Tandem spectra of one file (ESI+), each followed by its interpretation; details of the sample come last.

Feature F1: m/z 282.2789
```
(282.279 100) precursor
(265.252 29) C18H33O+ loss of NH3
(247.241 31) C18H31+ loss of H2O + NH3
(163.148 6)
(149.132 9) C11H17+
(142.122 6) C8H16NO+
(135.117 10) C10H15+
(128.107 8) C7H14NO+
(121.101 7) C9H13+
(114.091 10) C6H12NO+
(111.117 9) C8H15+
(109.101 7) C8H13+
(97.101 13) C7H13+
(95.085 8) C7H11+
```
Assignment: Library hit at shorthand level: FA 18:1 amide | C18H35NO | [M+H]+. RT = 1557 s

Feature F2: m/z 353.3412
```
(193.194 14) C14H25+
(191.179 33) C14H23+
(177.163 13) C13H21+
(165.163 20) C12H21+
(151.148 68) C11H19+
(149.132 29) C11H17+
(137.132 49) C10H17+
(127.111 19) C8H15O+
(125.132 21) C9H17+
(123.117 84) C9H15+
(111.117 61) C8H15+
(109.101 100) C8H13+
(97.101 53) C7H13+
(95.085 48) C7H11+
```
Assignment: C23H45O2+; most likely C23H44O2 as [M+H]+. No structure assigned. Confidence 0.93. RT = 1568 s

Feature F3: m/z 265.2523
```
(265.252 100) precursor
(247.241 21) C18H31+ loss of H2O
(163.148 6) C12H19+
(149.132 10) C11H17+
(137.132 5) C10H17+
(135.116 14) C10H15+
(123.117 8) C9H15+
(121.101 11) C9H13+
(111.117 10) C8H15+
(111.080 8) C7H11O+
(109.101 14) C8H13+
(97.101 19) C7H13+
(97.065 6) C6H9O+
(95.085 17) C7H11+
```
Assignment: The ion is C18H33O+. Class: Fatty Acyls. Confidence 1.00. RT = 1578 s

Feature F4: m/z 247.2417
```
(247.241 100) precursor
(205.194 2) C15H25+ loss of C3H6
(191.179 5) C14H23+ loss of C4H8
(177.163 6) C13H21+ loss of C5H10
(165.163 2) C12H21+ loss of C6H10
(163.148 9) C12H19+ loss of C6H12
(149.132 14) C11H17+ loss of C7H14
(135.116 19) C10H15+
(123.116 2) C9H15+
(121.101 12) C9H13+
(109.101 4) C8H13+
(107.085 5) C8H11+
(95.085 5) C7H11+
(93.070 3) C7H9+
```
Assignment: The ion is C18H31+. Confidence 1.00. RT = 1587 s

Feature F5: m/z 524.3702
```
(524.369 27) precursor
(506.359 10) C26H53NO6P+ loss of H2O
(184.073 100) C5H15NO4P+
(104.107 50) C5H14NO+
```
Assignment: [M+H]+ of LPC 18:0, C26H54NO7P (rule-based lipid annotation). Branching and the place of the chain on the backbone are not determined. RT = 1589 s

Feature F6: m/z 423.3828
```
(405.371 100) C27H49O2+ loss of H2O
(387.361 20) C27H47O+ loss of 2 H2O
(191.179 14) C14H23+
(177.163 12) C13H21+
(163.148 18) C12H19+
(151.148 42) C11H19+
(149.132 13) C11H17+
(137.132 24) C10H17+
(123.117 43) C9H15+
(111.117 19) C8H15+
(111.080 13) C7H11O+
(109.101 62) C8H13+
(97.101 18) C7H13+
(95.085 23) C7H11+
```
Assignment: The ion is C27H51O3+. Confidence 0.93. RT = 1600 s

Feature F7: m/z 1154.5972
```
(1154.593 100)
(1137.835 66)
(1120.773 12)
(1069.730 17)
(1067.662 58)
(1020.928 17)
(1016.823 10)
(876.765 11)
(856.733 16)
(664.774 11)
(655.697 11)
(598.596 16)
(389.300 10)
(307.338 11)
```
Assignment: Not annotated. RT = 1608 s

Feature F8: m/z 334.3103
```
(334.309 100) precursor
(316.299 18) C22H38N+ loss of H2O
(306.315 16) C21H40N+ loss of CO
(204.174 7) C14H22N+
(194.190 10) C13H24N+
(180.174 14) C12H22N+
(169.158 11) C11H21O+
(155.143 30) C10H19O+
(141.127 25) C9H17O+
(138.127 6) C9H16N+
(127.111 52) C8H15O+
(123.117 14) C9H15+
(109.101 25) C8H13+
(95.085 18) C7H11+
```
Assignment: The ion is C22H40NO+. Confidence 0.98. RT = 1615 s

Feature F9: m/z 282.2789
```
(282.278 100) precursor
(265.252 30) C18H33O+ loss of NH3
(247.241 33) C18H31+ loss of H2O + NH3
(163.148 6)
(149.132 10) C11H17+
(142.122 6) C8H16NO+
(135.116 11) C10H15+
(128.107 9) C7H14NO+
(121.101 8) C9H13+
(114.091 11) C6H12NO+
(111.117 10) C8H15+
(109.101 8) C8H13+
(97.101 14) C7H13+
(95.085 9) C7H11+
```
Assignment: FA 18:1 amide, C18H35NO, [M+H]+ (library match). Double-bond position and branching are not determined. RT = 1624 s

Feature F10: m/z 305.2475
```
(305.246 100) precursor
(221.153 5) C14H21O2+ loss of C6H12
(203.142 9) C14H19O+
(189.127 7) C13H17O+
(177.127 7) C12H17O+
(175.111 73) C12H15O+
(165.090 82) C10H13O2+
(161.095 11) C11H13O+
(151.075 72) C9H11O2+
(149.096 15) C10H13O+
(147.080 13) C10H11O+
(135.080 66) C9H11O+
(109.101 12) C8H13+
(107.049 9) C7H7O+
```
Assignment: The ion is C20H33O2+. Confidence 1.00. RT = 1635 s

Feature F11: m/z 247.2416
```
(247.241 100) precursor
(191.179 4) C14H23+ loss of C4H8
(177.163 5) C13H21+ loss of C5H10
(165.163 2) C12H21+ loss of C6H10
(163.148 8) C12H19+ loss of C6H12
(151.148 2) C11H19+ loss of C7H12
(149.132 12) C11H17+ loss of C7H14
(135.116 15) C10H15+
(123.117 2) C9H15+
(121.101 10) C9H13+
(109.101 3) C8H13+
(107.085 4) C8H11+
(95.085 4) C7H11+
(93.070 2) C7H9+
```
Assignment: The ion is C18H31+. Confidence 1.00. RT = 1651 s

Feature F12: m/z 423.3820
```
(405.371 41) C27H49O2+ loss of H2O
(163.148 25) C12H19+
(151.148 48) C11H19+
(149.132 21) C11H17+
(141.102 35)
(137.132 30) C10H17+
(137.096 26) C9H13O+
(123.116 83) C9H15+
(121.101 30) C9H13+
(111.116 26) C8H15+
(111.080 22) C7H11O+
(109.101 100) C8H13+
(97.101 30) C7H13+
(95.085 49) C7H11+
```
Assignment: The ion is C27H51O3+. Confidence 0.93. RT = 1672 s

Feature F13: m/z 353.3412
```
(335.328 22) C23H43O+ loss of H2O
(191.179 27) C14H23+
(165.163 27) C12H21+
(151.147 57) C11H19+
(149.132 37) C11H17+
(137.132 43) C10H17+
(135.116 20) C10H15+
(127.111 20) C8H15O+
(125.132 18) C9H17+
(123.116 79) C9H15+
(111.117 64) C8H15+
(109.101 100) C8H13+
(97.101 60) C7H13+
(95.085 54) C7H11+
```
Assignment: C23H45O2+; most likely C23H44O2 as [M+H]+. No structure assigned. Confidence 0.92. RT = 1673 s

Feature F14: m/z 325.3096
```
(325.308 100) precursor
(307.298 8) C21H39O+ loss of H2O
(163.148 8) C12H19+
(157.122 7) C9H17O2+
(149.132 8) C11H17+
(137.132 14) C10H17+
(135.116 8) C10H15+
(129.091 13) C7H13O2+
(123.116 24) C9H15+
(121.101 10) C9H13+
(111.116 11) C8H15+
(109.101 23) C8H13+
(97.101 13) C7H13+
(95.085 20) C7H11+
```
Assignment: C21H41O2+; most likely C21H40O2 as [M+H]+. No structure assigned. Confidence 0.91. RT = 1682 s

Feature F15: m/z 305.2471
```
(305.246 100) precursor
(203.142 14) C14H19O+
(189.127 7) C13H17O+
(175.111 77) C12H15O+
(165.090 43) C10H13O2+
(161.096 13) C11H13O+
(151.075 59) C9H11O2+
(149.096 19) C10H13O+
(147.080 21) C10H11O+
(135.080 60) C9H11O+
(133.064 8) C9H9O+
(119.049 6) C8H7O+
(109.101 9) C8H13+
(107.049 11) C7H7O+
```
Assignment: The ion is C20H33O2+. Confidence 1.00. RT = 1696 s

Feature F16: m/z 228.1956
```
(228.195 53) precursor
(211.169 27) C13H23O2+ loss of NH3
(210.185 51) C13H24NO+ loss of H2O
(193.158 60) C13H21O+ loss of H2O + NH3
(175.148 100) C13H19+ loss of 2 H2O + NH3
(151.148 15) C11H19+ loss of C2H7NO2
(147.117 11) C11H15+ loss of C2H11NO2
(137.096 12)
(133.101 18) C10H13+ loss of C3H13NO2
(123.117 9) C9H15+
(119.085 14) C9H11+
(109.101 52) C8H13+
(97.101 20) C7H13+
(95.085 52) C7H11+
```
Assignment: The ion is C13H26NO2+. Class: Fatty Acyls. Confidence 1.00. RT = 1697 s

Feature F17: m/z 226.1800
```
(226.179 100) precursor
(209.153 25) C13H21O2+ loss of NH3
(208.169 19) C13H22NO+ loss of H2O
(198.185 5) C12H24NO+ loss of CO
(191.143 14) C13H19O+ loss of H2O + NH3
(181.158 5) C12H21O+ loss of CH3NO
(180.174 10) C12H22N+ loss of CH2O2
(173.132 34) C13H17+ loss of 2 H2O + NH3
(167.154 10)
(163.148 16) C12H19+ loss of CH5NO2
(149.132 5) C11H17+ loss of C2H7NO2
(131.085 5) C10H11+ loss of C3H13NO2
(107.085 9) C8H11+
(95.085 9) C7H11+
```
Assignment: The ion is C13H24NO2+. Confidence 1.00. RT = 1699 s

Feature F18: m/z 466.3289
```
(466.327 21) precursor
(448.317 20) C23H47NO5P+ loss of H2O
(392.291 12) C20H43NO4P+ loss of C3H6O2
(312.325 43) C20H42NO+
(294.314 100) C20H40N+
(155.010 4) C3H8O5P+
```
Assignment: C23H49NO6P+; most likely C23H48NO6P as [M+H]+. No structure assigned. Confidence 0.98. RT = 1703 s

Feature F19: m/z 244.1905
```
(227.163 15) C13H23O3+ loss of NH3
(209.153 18) C13H21O2+ loss of H2O + NH3
(198.184 10) C12H24NO+ loss of CH2O2
(181.158 79) C12H21O+ loss of CH5NO2
(173.132 9) C13H17+ loss of H9NO3
(163.148 100) C12H19+ loss of CH7NO3
(133.101 13) C10H13+
(121.101 27) C9H13+
(111.117 9) C8H15+
(111.080 12) C7H11O+
(107.085 17) C8H11+
(97.101 40) C7H13+
(97.065 8) C6H9O+
(95.085 18) C7H11+
```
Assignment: The ion is C13H26NO3+. Confidence 1.00. RT = 1718 s

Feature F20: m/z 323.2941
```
(323.292 100) precursor
(305.283 33) C21H37O+ loss of H2O
(277.288 34) C20H37+ loss of CH2O2
(155.106 28) C9H15O2+
(151.148 44) C11H19+
(137.132 61) C10H17+
(137.096 33) C9H13O+
(127.075 25) C7H11O2+
(123.117 68) C9H15+
(123.080 28) C8H11O+
(113.059 79) C6H9O2+
(109.101 62) C8H13+
(97.101 25) C7H13+
(95.085 40) C7H11+
```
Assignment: C21H39O2+; most likely C21H38O2 as [M+H]+. No structure assigned. Confidence 0.81. RT = 1754 s

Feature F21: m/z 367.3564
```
(322.309 26)
(191.179 22) C14H23+
(165.163 33) C12H21+
(151.148 52) C11H19+
(149.132 28) C11H17+
(141.127 20) C9H17O+
(137.132 66) C10H17+
(125.132 27) C9H17+
(123.116 100) C9H15+
(121.101 21) C9H13+
(111.116 72) C8H15+
(109.101 96) C8H13+
(97.101 63) C7H13+
(95.085 55) C7H11+
```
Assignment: The ion is C24H47O2+. Confidence 1.00. RT = 1759 s

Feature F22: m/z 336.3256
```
(336.326 100) precursor
(180.174 18) C12H22N+
(178.158 15) C12H20N+
(166.159 29) C11H20N+
(164.143 15) C11H18N+
(152.143 29) C10H18N+
(150.127 12) C10H16N+
(138.127 28) C9H16N+
(124.112 24) C8H14N+
(111.117 28) C8H15+
(110.096 13) C7H12N+
(107.085 11) C8H11+
(97.101 60) C7H13+
(95.085 11) C7H11+
```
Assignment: C22H42NO+; most likely C22H41NO as [M+H]+. No structure assigned. Confidence 0.81. RT = 1801 s

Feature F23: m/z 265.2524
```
(265.251 100) precursor
(247.241 39) C18H31+ loss of H2O
(177.163 8) C13H21+ loss of C5H12O
(163.148 12) C12H19+
(149.132 17) C11H17+
(137.132 7) C10H17+
(135.116 19) C10H15+
(123.117 12) C9H15+
(121.101 16) C9H13+
(111.117 14) C8H15+
(109.101 22) C8H13+
(107.085 8) C8H11+
(97.101 25) C7H13+
(95.085 25) C7H11+
```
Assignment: The ion is C18H33O+. Confidence 1.00. RT = 1810 s

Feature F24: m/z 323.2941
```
(323.292 81) precursor
(305.283 49) C21H37O+ loss of H2O
(277.288 32) C20H37+ loss of CH2O2
(165.163 32) C12H21+
(155.106 40) C9H15O2+
(151.148 64) C11H19+
(137.132 78) C10H17+
(137.096 34) C9H13O+
(123.117 95) C9H15+
(123.080 32) C8H11O+
(113.059 89) C6H9O2+
(109.101 100) C8H13+
(97.101 34) C7H13+
(95.085 67) C7H11+
```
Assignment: C21H39O2+; most likely C21H38O2 as [M+H]+. No structure assigned. Confidence 0.81. RT = 1814 s

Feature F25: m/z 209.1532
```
(209.153 100) precursor
(191.143 17) C13H19O+ loss of H2O
(182.190 3)
(173.132 17) C13H17+ loss of 2 H2O
(163.148 9) C12H19+ loss of CH2O2
(149.132 13) C11H17+ loss of C2H4O2
(147.116 4) C11H15+ loss of C2H6O2
(135.080 4) C9H11O+ loss of C4H10O
(131.085 4) C10H11+ loss of C3H10O2
(109.101 6) C8H13+
(107.085 9) C8H11+
(100.112 5)
(95.085 18) C7H11+
(93.070 4) C7H9+
```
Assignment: The ion is C13H21O2+. Confidence 1.00. RT = 1825 s

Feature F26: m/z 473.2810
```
(473.280 11) precursor
(417.217 100) C24H34O4P+ loss of C4H8
(361.155 56) C20H26O4P+
(305.093 10) C16H18O4P+
```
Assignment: C28H42O4P+; most likely C28H41O4P as [M+H]+. No structure assigned. Confidence 0.92. RT = 1873 s.
Structure candidates for C28H41O4P [M+H]+, most likely first: CC(C)(C)c1cc2c(c(C(C)(C)C)c1)OP(=O)(O)Oc1c-2cc(C(C)(C)C)cc1C(C)(C)C (0.31); CCCc1cc2c(c(C(C)(C)C)c1)OP(=O)(O)Oc1c(cc(CCC)cc1C(C)(C)C)CC2 (0.03); not listed (0.66)

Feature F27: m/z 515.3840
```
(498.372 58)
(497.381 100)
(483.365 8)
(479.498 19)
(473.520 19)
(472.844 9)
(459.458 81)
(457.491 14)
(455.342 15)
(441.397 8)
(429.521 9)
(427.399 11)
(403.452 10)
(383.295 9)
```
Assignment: Unassigned. RT = 1880 s

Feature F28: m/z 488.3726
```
(453.335 8) C30H45O3+ loss of H2O + NH3
(251.163 88) C15H23O3+
(233.153 100) C15H21O2+
(215.142 9) C15H19O+
(205.158 44) C14H21O+
(195.137 7) C12H19O2+
(191.142 14) C13H19O+
(187.147 8) C14H19+
(181.085 7) C10H13O3+
(177.090 10) C11H13O2+
(163.148 8) C12H19+
(149.132 8) C11H17+
(149.096 22) C10H13O+
(135.080 14) C9H11O+
```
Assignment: C30H50NO4+; most likely C30H46O4 as [M+NH4]+. No structure assigned. Confidence 0.98. RT = 1998 s

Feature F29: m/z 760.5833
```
(751.749 8)
(743.594 9)
(742.590 9)
(575.582 14)
(505.213 16)
(504.345 11) C26H51NO6P+
(503.201 8)
(431.168 10)
(429.230 5)
(283.120 7)
(282.059 5)
(281.075 12)
(184.037 100) C4H11NO5P+
```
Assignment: The ion is C42H83NO8P+. Confidence 0.98. RT = 2010 s

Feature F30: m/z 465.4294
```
(447.418 95) C30H55O2+ loss of H2O
(163.147 23) C12H19+
(151.147 53) C11H19+
(149.132 18) C11H17+
(139.111 19) C9H15O+
(137.132 36) C10H17+
(125.132 18) C9H17+
(123.116 67) C9H15+
(121.101 22) C9H13+
(111.116 36) C8H15+
(111.080 22) C7H11O+
(109.101 100) C8H13+
(97.101 36) C7H13+
(95.085 43) C7H11+
```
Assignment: The ion is C30H57O3+. Confidence 0.97. RT = 2023 s

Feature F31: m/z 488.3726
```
(453.335 10) C30H45O3+ loss of H2O + NH3
(345.205 12) C21H29O4+
(251.163 100) C15H23O3+
(233.153 97) C15H21O2+
(215.142 13) C15H19O+
(209.153 21) C13H21O2+
(205.158 50) C14H21O+
(195.137 15) C12H19O2+
(191.142 17) C13H19O+
(181.085 10) C10H13O3+
(163.148 11) C12H19+
(149.132 9) C11H17+
(149.096 9) C10H13O+
(135.080 19) C9H11O+
```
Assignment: C30H50NO4+; most likely C30H46O4 as [M+NH4]+. No structure assigned. Confidence 0.98. RT = 2058 s

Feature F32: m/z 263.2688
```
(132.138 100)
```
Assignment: No annotation. RT = 2073 s

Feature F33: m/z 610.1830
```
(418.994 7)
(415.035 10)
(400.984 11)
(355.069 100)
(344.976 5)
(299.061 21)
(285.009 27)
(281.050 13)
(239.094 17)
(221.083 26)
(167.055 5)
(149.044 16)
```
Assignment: Unassigned. RT = 2104 s

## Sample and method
Source: Homo sapiens
MS platform: LTQ Orbitrap Velos
Preparation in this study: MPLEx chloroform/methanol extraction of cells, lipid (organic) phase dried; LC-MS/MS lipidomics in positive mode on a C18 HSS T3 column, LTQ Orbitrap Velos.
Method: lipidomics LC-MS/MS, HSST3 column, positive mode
Treatment: mock infection (control)
Material: primary lung fibroblasts
Time: 12 h
Study: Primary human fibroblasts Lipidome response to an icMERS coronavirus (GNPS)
